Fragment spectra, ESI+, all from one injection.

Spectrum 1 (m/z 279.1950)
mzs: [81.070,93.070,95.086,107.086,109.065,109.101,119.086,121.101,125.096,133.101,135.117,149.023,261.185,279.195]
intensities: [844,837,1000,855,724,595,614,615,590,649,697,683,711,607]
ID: Composition C17H27O3+; not identified further. Estimated probability 0.99. Eluted at 3.7 min.
Assigned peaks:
- 81.070 C6H9+
- 93.070 C7H9+
- 95.086 C7H11+
- 107.086 C8H11+
- 109.065 C7H9O+
- 109.101 C8H13+
- 119.086 C9H11+
- 135.117 C10H15+
- 261.185 C17H25O2+ loss of H2O
- 279.195 precursor

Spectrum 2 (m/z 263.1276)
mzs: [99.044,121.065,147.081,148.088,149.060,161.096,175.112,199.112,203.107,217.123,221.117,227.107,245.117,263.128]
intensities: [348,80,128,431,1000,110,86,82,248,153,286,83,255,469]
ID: Composition C15H19O4+; not identified further. Estimated probability 1.00. Eluted at 3.7 min.
Assigned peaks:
- 99.044 C5H7O2+
- 121.065 C8H9O+
- 147.081 C10H11O+
- 148.088 C10H12O+•
- 149.060 C9H9O2+
- 161.096 C11H13O+
- 175.112 C12H15O+ loss of C3H4O3
- 199.112 C14H15O+ loss of CH2O2 + H2O
- 203.107 C13H15O2+ loss of C2H4O2
- 217.123 C14H17O2+ loss of CH2O2
- 221.117 C13H17O3+ loss of C2H2O
- 227.107 C15H15O2+ loss of 2 H2O
- 245.117 C15H17O3+ loss of H2O
- 263.128 precursor

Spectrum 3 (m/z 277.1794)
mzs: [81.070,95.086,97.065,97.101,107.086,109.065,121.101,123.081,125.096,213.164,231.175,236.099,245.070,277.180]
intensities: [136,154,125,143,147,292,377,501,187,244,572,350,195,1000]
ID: Composition C17H25O3+; not identified further. Estimated probability 1.00. Eluted at 4.0 min.
Assigned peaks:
- 81.070 C6H9+
- 95.086 C7H11+
- 97.065 C6H9O+
- 97.101 C7H13+
- 107.086 C8H11+
- 109.065 C7H9O+
- 213.164 C16H21+ loss of CH2O2 + H2O
- 231.175 C16H23O+ loss of CH2O2
- 277.180 precursor

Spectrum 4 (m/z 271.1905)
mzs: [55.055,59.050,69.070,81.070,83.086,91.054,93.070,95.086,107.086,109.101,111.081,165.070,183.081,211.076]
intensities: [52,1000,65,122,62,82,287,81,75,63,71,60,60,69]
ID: C15H27O4+; most likely C15H26O4 as [M+H]+. No structure assigned. Estimated probability 0.91. Eluted at 3.9 min.
Assigned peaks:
- 55.055 C4H7+
- 59.050 C3H7O+
- 69.070 C5H9+
- 81.070 C6H9+
- 83.086 C6H11+
- 91.054 C7H7+
- 93.070 C7H9+
- 95.086 C7H11+
- 107.086 C8H11+
- 109.101 C8H13+
- 111.081 C7H11O+

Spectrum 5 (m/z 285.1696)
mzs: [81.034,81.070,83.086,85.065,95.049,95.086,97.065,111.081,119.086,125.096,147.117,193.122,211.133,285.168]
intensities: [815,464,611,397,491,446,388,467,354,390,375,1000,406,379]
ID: C15H25O5+; most likely C15H24O5 as [M+H]+. No structure assigned. Estimated probability 0.70. Eluted at 3.8 min.
Assigned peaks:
- 81.034 C5H5O+
- 81.070 C6H9+
- 83.086 C6H11+
- 85.065 C5H9O+
- 95.049 C6H7O+
- 95.086 C7H11+
- 97.065 C6H9O+
- 111.081 C7H11O+
- 119.086 C9H11+
- 147.117 C11H15+
- 193.122 C12H17O2+ loss of C3H8O3
- 211.133 C12H19O3+ loss of C3H6O2
- 285.168 precursor
Structure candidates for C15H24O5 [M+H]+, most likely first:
- O=C(CCCCCCCc1ccco1)OCC(O)CO (in silico) 11%
- CCC=CCC1C(=O)CCC1CC(=O)OCC(O)CO 10%
- not listed 79%

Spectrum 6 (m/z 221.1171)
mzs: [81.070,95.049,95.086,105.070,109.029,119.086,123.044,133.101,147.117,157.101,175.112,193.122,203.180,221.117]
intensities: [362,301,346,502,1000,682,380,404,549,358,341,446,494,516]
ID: Composition C13H17O3+; not identified further. Estimated probability 1.00. Eluted at 3.9 min.
Assigned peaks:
- 81.070 C6H9+
- 95.049 C6H7O+
- 95.086 C7H11+
- 105.070 C8H9+
- 109.029 C6H5O2+
- 119.086 C9H11+
- 123.044 C7H7O2+ loss of C6H10O
- 147.117 C11H15+ loss of C2H2O3
- 157.101 C12H13+ loss of CH2O2 + H2O
- 175.112 C12H15O+ loss of CH2O2
- 193.122 C12H17O2+ loss of CO
- 221.117 precursor
Structure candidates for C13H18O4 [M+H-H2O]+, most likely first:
- 8-(5-formylfuran-2-yl)octanoic acid, O=Cc1ccc(CCCCCCCC(=O)O)o1 37%
- not listed 63%

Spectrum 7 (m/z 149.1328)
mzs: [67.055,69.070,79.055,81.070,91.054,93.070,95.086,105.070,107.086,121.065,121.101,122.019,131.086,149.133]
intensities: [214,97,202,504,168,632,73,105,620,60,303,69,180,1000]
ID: Composition C11H17+; not identified further. Estimated probability 1.00. Eluted at 3.8 min.
Assigned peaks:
- 67.055 C5H7+ loss of C6H10
- 69.070 C5H9+ loss of C6H8
- 79.055 C6H7+ loss of C5H10
- 81.070 C6H9+ loss of C5H8
- 91.054 C7H7+ loss of C4H10
- 93.070 C7H9+ loss of C4H8
- 95.086 C7H11+ loss of C4H6
- 105.070 C8H9+ loss of C3H8
- 107.086 C8H11+ loss of C3H6
- 149.133 precursor

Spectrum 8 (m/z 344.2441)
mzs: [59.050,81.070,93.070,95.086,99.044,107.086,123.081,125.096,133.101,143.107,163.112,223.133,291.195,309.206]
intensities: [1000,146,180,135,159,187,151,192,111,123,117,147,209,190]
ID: C18H34NO5+; most likely C18H30O5 as [M+NH4]+. No structure assigned. Estimated probability 0.96. Eluted at 3.6 min.
Assigned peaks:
- 59.050 C3H7O+
- 81.070 C6H9+
- 93.070 C7H9+
- 95.086 C7H11+
- 99.044 C5H7O2+
- 107.086 C8H11+
- 143.107 C8H15O2+
- 163.112 C11H15O+
- 291.195 C18H27O3+ loss of 2 H2O + NH3
- 309.206 C18H29O4+ loss of H2O + NH3

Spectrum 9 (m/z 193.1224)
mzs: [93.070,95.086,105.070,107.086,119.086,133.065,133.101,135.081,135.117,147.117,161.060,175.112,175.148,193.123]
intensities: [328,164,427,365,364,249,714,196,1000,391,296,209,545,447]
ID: Composition C12H17O2+; not identified further. Estimated probability 1.00. Eluted at 3.7 min.
Assigned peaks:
- 93.070 C7H9+
- 95.086 C7H11+ loss of C5H6O2
- 105.070 C8H9+ loss of C4H8O2
- 107.086 C8H11+ loss of C4H6O2
- 119.086 C9H11+ loss of C3H6O2
- 133.065 C9H9O+ loss of C3H8O
- 135.117 C10H15+ loss of C2H2O2
- 147.117 C11H15+ loss of CH2O2
- 175.112 C12H15O+ loss of H2O
- 193.123 precursor
Structure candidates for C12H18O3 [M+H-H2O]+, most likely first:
- Jasmonic acid, CCC=CCC1C(=O)CCC1CC(=O)O 11%
- not listed 89%

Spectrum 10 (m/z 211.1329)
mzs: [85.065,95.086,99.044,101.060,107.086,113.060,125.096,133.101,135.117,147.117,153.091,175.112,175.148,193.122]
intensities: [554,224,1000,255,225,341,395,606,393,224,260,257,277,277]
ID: Composition C12H19O3+; not identified further. Estimated probability 1.00. Eluted at 3.6 min.
Assigned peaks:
- 85.065 C5H9O+
- 95.086 C7H11+
- 99.044 C5H7O2+
- 101.060 C5H9O2+
- 107.086 C8H11+
- 113.060 C6H9O2+ loss of C6H10O
- 135.117 C10H15+ loss of C2H4O3
- 147.117 C11H15+ loss of CH2O2 + H2O
- 153.091 C9H13O2+ loss of C3H6O
- 175.112 C12H15O+ loss of 2 H2O
- 193.122 C12H17O2+ loss of H2O

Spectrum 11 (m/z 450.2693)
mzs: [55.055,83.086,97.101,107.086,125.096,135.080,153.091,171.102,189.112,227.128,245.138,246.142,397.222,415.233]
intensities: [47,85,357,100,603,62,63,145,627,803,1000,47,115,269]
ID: Ion formula probably C21H40NO9+. Eluted at 3.9 min.
Assigned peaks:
- 55.055 C4H7+
- 83.086 C6H11+
- 97.101 C7H13+
- 107.086 C8H11+
- 153.091 C9H13O2+
- 171.102 C9H15O3+
- 189.112 C9H17O4+
- 227.128 C12H19O4+
- 245.138 C12H21O5+
- 397.222 C21H33O7+ loss of 2 H2O + NH3
- 415.233 C21H35O8+ loss of H2O + NH3

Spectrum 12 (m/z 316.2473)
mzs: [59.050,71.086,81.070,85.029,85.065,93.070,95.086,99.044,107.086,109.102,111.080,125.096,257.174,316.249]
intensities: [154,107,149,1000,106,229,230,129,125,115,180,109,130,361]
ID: [M+H]+ of CAR 10:0, C17H33NO4 (rule-based lipid annotation). Eluted at 4.0 min.
Assigned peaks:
- 59.050 C3H7O+
- 71.086 C5H11+
- 81.070 C6H9+
- 85.029 C4H5O2+
- 85.065 C5H9O+
- 93.070 C7H9+
- 95.086 C7H11+
- 99.044 C5H7O2+
- 107.086 C8H11+
- 109.102 C8H13+
- 111.080 C7H11O+
- 257.174 C14H25O4+ loss of C3H9N
- 316.249 precursor

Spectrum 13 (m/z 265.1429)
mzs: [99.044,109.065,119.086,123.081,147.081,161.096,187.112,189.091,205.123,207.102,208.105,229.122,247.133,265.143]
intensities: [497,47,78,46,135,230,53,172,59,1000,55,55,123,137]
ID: Composition C15H21O4+; not identified further. Estimated probability 1.00. Eluted at 3.9 min.
Assigned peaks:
- 99.044 C5H7O2+
- 109.065 C7H9O+
- 119.086 C9H11+
- 147.081 C10H11O+
- 161.096 C11H13O+
- 187.112 C13H15O+ loss of C2H6O3
- 189.091 C12H13O2+ loss of C3H8O2
- 205.123 C13H17O2+ loss of C2H4O2
- 207.102 C12H15O3+ loss of C3H6O
- 229.122 C15H17O2+ loss of 2 H2O
- 247.133 C15H19O3+ loss of H2O
- 265.143 precursor

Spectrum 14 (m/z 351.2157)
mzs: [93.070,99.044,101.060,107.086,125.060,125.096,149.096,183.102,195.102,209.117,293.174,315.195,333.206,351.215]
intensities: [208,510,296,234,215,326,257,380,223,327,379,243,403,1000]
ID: Composition C20H31O5+; not identified further. Estimated probability 1.00. Eluted at 3.6 min.
Assigned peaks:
- 93.070 C7H9+
- 99.044 C5H7O2+
- 101.060 C5H9O2+
- 107.086 C8H11+
- 125.060 C7H9O2+
- 149.096 C10H13O+
- 183.102 C10H15O3+
- 195.102 C11H15O3+
- 209.117 C12H17O3+
- 293.174 C17H25O4+ loss of C3H6O
- 315.195 C20H27O3+ loss of 2 H2O
- 333.206 C20H29O4+ loss of H2O
- 351.215 precursor

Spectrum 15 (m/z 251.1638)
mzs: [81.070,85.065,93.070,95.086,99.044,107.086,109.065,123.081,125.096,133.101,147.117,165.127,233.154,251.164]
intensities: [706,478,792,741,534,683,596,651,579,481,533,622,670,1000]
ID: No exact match. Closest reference: FA 18:3;O2 ([M+H-H2O]+ 293.2111), shifted by -42.0470 (-C3H6). That gives C15H23O3+. The formula is firmer than the structure. Eluted at 3.7 min.
Assigned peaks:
- 81.070 C6H9+
- 85.065 C5H9O+
- 93.070 C7H9+
- 95.086 C7H11+
- 107.086 C8H11+
- 109.065 C7H9O+
- 147.117 C11H15+
- 233.154 C15H21O2+ loss of H2O
- 251.164 precursor

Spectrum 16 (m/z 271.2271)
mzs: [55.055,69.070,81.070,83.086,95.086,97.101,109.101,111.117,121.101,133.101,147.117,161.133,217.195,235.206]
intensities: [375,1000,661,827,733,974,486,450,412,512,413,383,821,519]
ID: Level 3: related to the [M+H]+ ion of 16-hydroxypalmitic acid, O=C(O)CCCCCCCCCCCCCCCO, with -H2 (-2.0157 Da). That gives C16H30O3 ([M+H]+). Probably two fewer hydrogens (one more ring or double bond); the site is not known. Treat the relationship as a lead only. Eluted at 4.0 min.
Assigned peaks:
- 55.055 C4H7+
- 69.070 C5H9+
- 81.070 C6H9+
- 83.086 C6H11+
- 95.086 C7H11+
- 97.101 C7H13+
- 109.101 C8H13+
- 111.117 C8H15+
- 147.117 C11H15+
- 217.195 C16H25+ loss of 3 H2O
- 235.206 C16H27O+ loss of 2 H2O

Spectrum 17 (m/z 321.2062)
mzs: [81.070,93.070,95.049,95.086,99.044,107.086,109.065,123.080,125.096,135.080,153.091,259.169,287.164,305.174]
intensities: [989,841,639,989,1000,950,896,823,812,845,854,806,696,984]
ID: C19H29O4+; most likely C19H28O4 as [M+H]+. No structure assigned. Estimated probability 0.92. Eluted at 3.7 min.
Assigned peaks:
- 81.070 C6H9+
- 93.070 C7H9+
- 95.049 C6H7O+
- 95.086 C7H11+
- 99.044 C5H7O2+
- 107.086 C8H11+
- 109.065 C7H9O+
- 153.091 C9H13O2+
- 259.169 C17H23O2+ loss of C2H6O2
- 287.164 C18H23O3+ loss of CH6O
- 305.174 C18H25O4+ loss of CH4
Structure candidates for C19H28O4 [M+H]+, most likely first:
- 10beta-Hydroxy-6beta-isobutyrylfuranoeremophilane, Cc1coc2c1C(OC(=O)C(C)C)C1(C)C(C)CCCC1(O)C2 5%
- CC(=CC=CC(C)=CCC(O)CC(C)O)C=C(C)C=CC(=O)O 4%
- CC(C=CC1(O)C(C)=C(CC(C)C)C(=O)CC1(C)C)=CC(=O)O 4%
- not listed 87%

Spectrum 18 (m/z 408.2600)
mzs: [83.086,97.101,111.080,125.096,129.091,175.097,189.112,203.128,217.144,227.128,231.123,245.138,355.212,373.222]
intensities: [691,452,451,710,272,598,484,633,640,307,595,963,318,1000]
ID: C19H38NO8+; most likely C19H34O8 as [M+NH4]+. No structure assigned. Estimated probability 0.99. Eluted at 3.5 min.
Assigned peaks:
- 83.086 C6H11+
- 97.101 C7H13+
- 111.080 C7H11O+
- 129.091 C7H13O2+
- 175.097 C8H15O4+
- 189.112 C9H17O4+
- 203.128 C10H19O4+
- 217.144 C11H21O4+
- 231.123 C11H19O5+
- 245.138 C12H21O5+
- 355.212 C19H31O6+ loss of 2 H2O + NH3
- 373.222 C19H33O7+ loss of H2O + NH3

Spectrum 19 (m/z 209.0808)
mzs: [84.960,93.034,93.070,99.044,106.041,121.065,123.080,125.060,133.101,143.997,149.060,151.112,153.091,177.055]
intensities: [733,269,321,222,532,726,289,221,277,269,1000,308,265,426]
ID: Composition C11H13O4+; not identified further. Estimated probability 1.00. Eluted at 3.6 min.
Assigned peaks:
- 93.034 C6H5O+
- 93.070 C7H9+
- 99.044 C5H7O2+
- 106.041 C7H6O+•
- 121.065 C8H9O+ loss of C3H4O3
- 125.060 C7H9O2+ loss of C4H4O2
- 149.060 C9H9O2+ loss of C2H4O2
- 153.091 C9H13O2+ loss of C2O2
- 177.055 C10H9O3+ loss of CH4O

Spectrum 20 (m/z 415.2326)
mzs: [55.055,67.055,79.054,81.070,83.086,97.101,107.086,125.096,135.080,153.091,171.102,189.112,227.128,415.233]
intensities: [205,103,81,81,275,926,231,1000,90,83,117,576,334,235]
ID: Composition C21H35O8+; not identified further. Estimated probability 0.94. Eluted at 3.9 min.
Assigned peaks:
- 55.055 C4H7+
- 67.055 C5H7+
- 79.054 C6H7+
- 81.070 C6H9+
- 83.086 C6H11+
- 97.101 C7H13+
- 107.086 C8H11+
- 153.091 C9H13O2+
- 171.102 C9H15O3+
- 189.112 C9H17O4+
- 227.128 C12H19O4+
- 415.233 precursor

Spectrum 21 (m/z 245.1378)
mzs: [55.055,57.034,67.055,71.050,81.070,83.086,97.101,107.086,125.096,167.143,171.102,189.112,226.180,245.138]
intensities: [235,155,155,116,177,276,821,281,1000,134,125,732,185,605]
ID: Composition C12H21O5+; not identified further. Estimated probability 1.00. Eluted at 3.7 min.
Assigned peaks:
- 55.055 C4H7+
- 57.034 C3H5O+
- 67.055 C5H7+
- 71.050 C4H7O+
- 81.070 C6H9+
- 83.086 C6H11+
- 97.101 C7H13+
- 107.086 C8H11+
- 167.143 C11H19O+ loss of CH2O4
- 171.102 C9H15O3+ loss of C3H6O2
- 189.112 C9H17O4+ loss of C3H4O
- 245.138 precursor

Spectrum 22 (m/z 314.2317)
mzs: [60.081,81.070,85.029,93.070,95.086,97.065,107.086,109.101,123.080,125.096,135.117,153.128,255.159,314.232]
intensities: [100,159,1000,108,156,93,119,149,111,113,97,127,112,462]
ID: Lipid: CAR 10:1 (C17H31NO4, [M+H]+). The chain is known only by its carbons and double bonds. Eluted at 3.6 min.
Assigned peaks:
- 60.081 C3H10N+
- 81.070 C6H9+
- 85.029 C4H5O2+
- 93.070 C7H9+
- 95.086 C7H11+
- 97.065 C6H9O+
- 107.086 C8H11+
- 109.101 C8H13+
- 135.117 C10H15+
- 153.128 C10H17O+
- 255.159 C14H23O4+ loss of C3H9N
- 314.232 precursor

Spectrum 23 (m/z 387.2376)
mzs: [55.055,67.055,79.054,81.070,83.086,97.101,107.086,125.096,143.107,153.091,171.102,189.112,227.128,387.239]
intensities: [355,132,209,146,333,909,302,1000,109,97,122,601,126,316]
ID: Composition C20H35O7+; not identified further. Estimated probability 1.00. Eluted at 3.8 min.
Assigned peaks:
- 55.055 C4H7+
- 67.055 C5H7+
- 79.054 C6H7+
- 81.070 C6H9+
- 83.086 C6H11+
- 97.101 C7H13+
- 107.086 C8H11+
- 143.107 C8H15O2+
- 153.091 C9H13O2+
- 171.102 C9H15O3+
- 189.112 C9H17O4+
- 227.128 C12H19O4+
- 387.239 precursor

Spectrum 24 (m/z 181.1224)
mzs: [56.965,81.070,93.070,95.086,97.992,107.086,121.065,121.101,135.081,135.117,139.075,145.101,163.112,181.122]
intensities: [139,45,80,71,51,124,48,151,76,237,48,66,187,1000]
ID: Composition C11H17O2+; not identified further. Estimated probability 1.00. Eluted at 3.9 min.
Assigned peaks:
- 81.070 C6H9+
- 93.070 C7H9+ loss of C4H8O2
- 95.086 C7H11+ loss of C4H6O2
- 107.086 C8H11+ loss of C3H6O2
- 121.065 C8H9O+ loss of C3H8O
- 135.117 C10H15+ loss of CH2O2
- 139.075 C8H11O2+ loss of C3H6
- 145.101 C11H13+ loss of 2 H2O
- 163.112 C11H15O+ loss of H2O
- 181.122 precursor

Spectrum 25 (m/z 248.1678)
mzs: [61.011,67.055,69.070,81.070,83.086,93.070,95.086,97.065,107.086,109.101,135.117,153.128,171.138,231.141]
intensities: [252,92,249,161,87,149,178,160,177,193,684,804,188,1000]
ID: Composition C12H26NO2S+; not identified further. Estimated probability 0.98. Eluted at 3.6 min.
Assigned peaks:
- 61.011 C2H5S+
- 67.055 C5H7+
- 69.070 C5H9+
- 81.070 C6H9+
- 83.086 C6H11+
- 93.070 C7H9+
- 95.086 C7H11+
- 97.065 C6H9O+
- 107.086 C8H11+
- 109.101 C8H13+
- 135.117 C10H15+
- 153.128 C10H17O+ loss of C2H9NOS
- 171.138 C10H19O2+ loss of C2H7NS
- 231.141 C12H23O2S+ loss of NH3

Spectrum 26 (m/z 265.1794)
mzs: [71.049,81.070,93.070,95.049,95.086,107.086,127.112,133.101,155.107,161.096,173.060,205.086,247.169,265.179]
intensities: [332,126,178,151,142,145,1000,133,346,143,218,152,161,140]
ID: Composition C16H25O3+; not identified further. Estimated probability 0.98. Eluted at 3.6 min.
Assigned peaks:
- 71.049 C4H7O+
- 81.070 C6H9+
- 93.070 C7H9+
- 95.049 C6H7O+
- 95.086 C7H11+
- 107.086 C8H11+
- 127.112 C8H15O+
- 155.107 C9H15O2+
- 161.096 C11H13O+
- 247.169 C16H23O2+ loss of H2O
- 265.179 precursor

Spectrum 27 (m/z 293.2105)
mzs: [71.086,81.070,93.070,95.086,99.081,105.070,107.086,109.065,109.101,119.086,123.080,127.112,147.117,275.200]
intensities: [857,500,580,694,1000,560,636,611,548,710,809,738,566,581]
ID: Composition C18H29O3+; not identified further. Estimated probability 1.00. Eluted at 3.5 min.
Assigned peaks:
- 71.086 C5H11+
- 81.070 C6H9+
- 93.070 C7H9+
- 95.086 C7H11+
- 99.081 C6H11O+
- 105.070 C8H9+
- 107.086 C8H11+
- 109.065 C7H9O+
- 109.101 C8H13+
- 119.086 C9H11+
- 127.112 C8H15O+
- 147.117 C11H15+
- 275.200 C18H27O2+ loss of H2O

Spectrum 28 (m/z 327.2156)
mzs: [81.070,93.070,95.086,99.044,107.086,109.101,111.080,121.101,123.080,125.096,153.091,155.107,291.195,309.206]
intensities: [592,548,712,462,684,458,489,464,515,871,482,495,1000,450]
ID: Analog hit: FA 18:3;O2 | [M+H-H2O]+ | delta +34.0055 | +H2O2. Ion formula C18H31O5+. The formula is firmer than the structure. Eluted at 4.0 min.
Assigned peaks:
- 81.070 C6H9+
- 93.070 C7H9+
- 95.086 C7H11+
- 107.086 C8H11+
- 109.101 C8H13+
- 111.080 C7H11O+
- 153.091 C9H13O2+
- 155.107 C9H15O2+
- 309.206 C18H29O4+ loss of H2O

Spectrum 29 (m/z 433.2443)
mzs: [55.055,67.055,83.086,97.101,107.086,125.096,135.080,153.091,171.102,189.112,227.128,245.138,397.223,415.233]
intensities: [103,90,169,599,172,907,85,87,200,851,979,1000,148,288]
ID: Ion formula probably C21H37O9+. Eluted at 4.0 min.
Assigned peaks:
- 55.055 C4H7+
- 67.055 C5H7+
- 83.086 C6H11+
- 97.101 C7H13+
- 107.086 C8H11+
- 153.091 C9H13O2+
- 171.102 C9H15O3+
- 189.112 C9H17O4+
- 227.128 C12H19O4+
- 245.138 C12H21O5+
- 397.223 C21H33O7+ loss of 2 H2O
- 415.233 C21H35O8+ loss of H2O

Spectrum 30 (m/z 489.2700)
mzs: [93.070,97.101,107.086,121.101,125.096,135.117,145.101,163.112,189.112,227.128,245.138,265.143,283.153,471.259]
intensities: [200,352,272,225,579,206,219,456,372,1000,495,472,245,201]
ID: Composition C24H41O10+; not identified further. Estimated probability 0.98. Eluted at 3.9 min.
Assigned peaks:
- 93.070 C7H9+
- 97.101 C7H13+
- 107.086 C8H11+
- 135.117 C10H15+
- 145.101 C11H13+
- 163.112 C11H15O+
- 189.112 C9H17O4+
- 227.128 C12H19O4+
- 245.138 C12H21O5+
- 265.143 C15H21O4+
- 283.153 C15H23O5+
- 471.259 C24H39O9+ loss of H2O

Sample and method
Organism: Homo sapiens
Acquired on: Q Exactive
Preparation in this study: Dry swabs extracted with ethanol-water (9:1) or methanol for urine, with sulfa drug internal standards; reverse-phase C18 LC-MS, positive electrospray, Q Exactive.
This injection: material: vagina; clinical group: healthy; extract: ethanol-water (9:1); method: C18 positive ESI, Q Exactive
Project: Amerindians UrbanizationGradient
